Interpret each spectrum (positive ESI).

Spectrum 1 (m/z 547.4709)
95.0854 37 C7H11+
97.1010 20 C7H13+
109.1010 25 C8H13+
121.1010 30 C9H13+
123.1165 20 C9H15+
135.1165 26 C10H15+
137.1320 11 C10H17+
149.1323 13 C11H17+
237.2205 17 C16H29O+
547.4711 100 C35H63O4+ precursor
Identity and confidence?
C35H63O4+; most likely C35H64O5 as [M+H-H2O]+. No structure assigned. Class: Glycerolipids. Observed at 40.3 min.

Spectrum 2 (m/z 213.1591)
95.0854 2
96.0807 7 C6H10N+ (C5H11NO2 lost)
98.0963 51 C6H12N+ (C5H9NO2 lost)
112.1119 42 C7H14N+ (C4H7NO2 lost)
113.1069 2
114.0912 3
138.1274 21 C9H16N+ (C2H5NO2 lost)
153.1383 100 C9H17N2+ (C2H4O2 lost)
196.1692 3
213.1590 72 C11H21N2O2+ precursor
What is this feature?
C11H21N2O2+; most likely C11H20N2O2 as [M+H]+. No structure assigned. Observed at 40.8 min.

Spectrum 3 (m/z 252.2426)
96.0806 2
98.0963 6 C6H12N+ (C9H18N2 lost)
113.1071 2
138.1273 10 C9H16N+ (C6H14N2 lost)
140.1429 100 C9H18N+ (C6H12N2 lost)
153.1381 47 C9H17N2+ (C6H13N lost)
155.1537 5 C9H19N2+ (C6H11N lost)
180.1739 14 C12H22N+ (C3H8N2 lost)
195.1848 20 C12H23N2+ (C3H7N lost)
252.2429 23 C15H30N3+ precursor
Which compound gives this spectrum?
C15H30N3+; most likely C15H29N3 as [M+H]+. No structure assigned. Observed at 41.4 min.

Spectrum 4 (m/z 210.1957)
96.0806 4 C6H10N+ (C6H14N2 lost)
98.0963 21 C6H12N+ (C6H12N2 lost)
113.1072 13 C6H13N2+ (C6H11N lost)
138.1274 44 C9H16N+ (C3H8N2 lost)
148.1117 5
150.0910 4
153.1383 100 C9H17N2+ (C3H7N lost)
164.1060 3
193.1695 9 C12H21N2+ (NH3 lost)
210.1957 21 C12H24N3+ precursor
What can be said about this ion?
C12H24N3+; most likely C12H23N3 as [M+H]+. No structure assigned. Observed at 40.5 min.

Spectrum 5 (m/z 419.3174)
95.0854 4
109.1011 5 C8H13+
111.1169 2
117.0697 6 C9H9+
123.1165 7 C9H15+
149.0229 100 C8H5O3+
149.0970 2
236.2026 2
292.2255 3
293.2282 2
Which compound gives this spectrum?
C26H43O4+; most likely C26H42O4 as [M+H]+. No structure assigned. Class: Benzene and substituted derivatives. Observed at 40.6 min.
Possible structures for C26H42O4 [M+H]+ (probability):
  Diisononyl phthalate, CC(C)CCCCCCOC(=O)c1ccccc1C(=O)OCCCCCCC(C)C 0.30
  Octyl decyl phthalate, CCCCCCCCCCOC(=O)c1ccccc1C(=O)OCCCCCCCC 0.03
  Dinonyl phthalate, CCCCCCCCCOC(=O)c1ccccc1C(=O)OCCCCCCCCC 0.03
  not listed 0.64

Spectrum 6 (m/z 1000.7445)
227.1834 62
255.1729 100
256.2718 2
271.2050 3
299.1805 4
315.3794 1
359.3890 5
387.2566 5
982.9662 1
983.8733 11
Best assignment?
Unassigned. Observed at 41.3 min.

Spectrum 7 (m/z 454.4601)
95.0854 11 C7H11+
109.1009 8 C8H13+
123.1165 8 C9H15+
198.1842 6 C12H24NO+
324.3616 42 C22H46N+ (C7H14O2 lost)
378.3757 5
396.3818 4 C25H50NO2+ (C4H10 lost)
408.4174 4 C27H54NO+ (C2H6O lost)
436.4247 8
454.4612 100 C29H60NO2+ precursor
Annotation?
Composition C29H60NO2+; not identified further. Observed at 39.9 min.

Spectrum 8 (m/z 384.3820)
103.0752 11 C5H11O2+
109.1008 2
272.2946 2
298.3102 3
323.3302 100 C22H43O+ (C2H7NO lost)
338.3756 5 C23H48N+ (CH2O2 lost)
354.3727 3
356.3510 4
366.3719 13 C24H48NO+ (H2O lost)
384.3832 68 C24H50NO2+ precursor
Best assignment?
C24H50NO2+; most likely C24H49NO2 as [M+H]+. No structure assigned. Observed at 40.7 min.
Possible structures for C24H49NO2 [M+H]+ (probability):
  NAE 22:0, CCCCCCCCCCCCCCCCCCCCCC(=O)NCCO 0.29
  not listed 0.71

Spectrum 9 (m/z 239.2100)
98.0963 11 C6H12N+ (C8H15NO lost)
124.1118 13 C8H14N+ (C6H13NO lost)
125.0958 14 C8H13O+ (C6H14N2 lost)
138.1274 12 C9H16N+ (C5H11NO lost)
139.1114 15 C9H15O+ (C5H12N2 lost)
164.1431 13 C11H18N+ (C3H9NO lost)
182.1534 70 C11H20NO+ (C3H7N lost)
196.1690 23 C12H22NO+ (C2H5N lost)
222.1845 26 C14H24NO+ (NH3 lost)
239.2111 100 C14H27N2O+ precursor
Which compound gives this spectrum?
C14H27N2O+; most likely C14H26N2O as [M+H]+. No structure assigned. Observed at 40.7 min.

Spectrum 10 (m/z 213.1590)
96.0807 11 C6H10N+ (C5H11NO2 lost)
98.0963 77 C6H12N+ (C5H9NO2 lost)
100.1120 4 C6H14N+ (C5H7NO2 lost)
112.1119 49 C7H14N+ (C4H7NO2 lost)
114.0912 5 C6H12NO+ (C5H9NO lost)
138.1275 21 C9H16N+ (C2H5NO2 lost)
153.1384 100 C9H17N2+ (C2H4O2 lost)
156.1380 4
196.1692 4
213.1590 31 C11H21N2O2+ precursor
What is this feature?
C11H21N2O2+; most likely C11H20N2O2 as [M+H]+. No structure assigned. Observed at 39.7 min.

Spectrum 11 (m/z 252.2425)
98.0962 5 C6H12N+ (C9H18N2 lost)
113.1072 2
138.1273 10 C9H16N+ (C6H14N2 lost)
140.1429 100 C9H18N+ (C6H12N2 lost)
153.1382 44 C9H17N2+ (C6H13N lost)
155.1538 6 C9H19N2+ (C6H11N lost)
180.1741 14 C12H22N+ (C3H8N2 lost)
195.1849 20 C12H23N2+ (C3H7N lost)
235.2165 2
252.2429 21 C15H30N3+ precursor
What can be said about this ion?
C15H30N3+; most likely C15H29N3 as [M+H]+. No structure assigned. Observed at 40.4 min.

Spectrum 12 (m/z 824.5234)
103.0398 6 C4H7O3+
184.0727 100 C5H15NO4P+
207.9973 6
227.2001 10 C14H27O2+
234.9505 5
283.2619 11 C18H35O2+
373.8441 5
417.9504 5
641.5121 14 C41H69O5+ (C7H6NO3P lost)
683.5219 8
Identity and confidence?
Lipid: PC 40:11 (C48H74NO8P, [M+H]+). Only the total of carbons and double bonds is known. Observed at 39.7 min.

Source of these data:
Organism or sample type: Homo sapiens
Instrument: LTQ Orbitrap Velos
Study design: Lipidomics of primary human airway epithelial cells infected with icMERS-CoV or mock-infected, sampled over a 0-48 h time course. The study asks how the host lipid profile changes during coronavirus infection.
Treatment: mock infection
Material: primary human airway epithelial cells
Method: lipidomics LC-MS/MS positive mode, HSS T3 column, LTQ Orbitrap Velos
Time: 48 h
Project: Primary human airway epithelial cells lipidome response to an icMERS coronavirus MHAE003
